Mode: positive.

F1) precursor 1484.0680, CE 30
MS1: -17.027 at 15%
strong (>30%): 184.073 [C5H15NO4P+]
medium (5-30%): 742.541
-> Ion formula probably C82H153N2O16P2+. Retention time: 500 s.

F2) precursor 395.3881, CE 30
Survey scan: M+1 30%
strong (>30%): 57.070 [C4H9+] 69.070 [C5H9+] 71.085 [C5H11+] 83.086 [C6H11+] 85.101 [C6H13+] 97.101 [C7H13+] 111.117 [C8H15+]
medium (5-30%): 130.065
-> Ion formula C26H51O2+; adduct and structure open. Estimated probability 0.98. Retention time: 497 s.

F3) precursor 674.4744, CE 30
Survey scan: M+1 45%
strong (>30%): 533.457 [C34H61O4+]
medium (5-30%): 81.070 [C6H9+] 95.085 [C7H11+] 99.893 109.101 [C8H13+] 123.117 [C9H15+] 510.265
-> Level 3: PE 31:2 | C36H68NO8P | [M+H]+. Retention time: 499 s.

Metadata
Sample origin: Caenorhabditis elegans
Acquired on: Thermo Orbitrap ID-X Tribrid
Time: day 1 adult
Medium: NGM plates with OP50, 51 mM NaCl
Genotype: wild type
Material: whole worms (day 1 adults)
Method: positive mode lipidomics, C18
Sample: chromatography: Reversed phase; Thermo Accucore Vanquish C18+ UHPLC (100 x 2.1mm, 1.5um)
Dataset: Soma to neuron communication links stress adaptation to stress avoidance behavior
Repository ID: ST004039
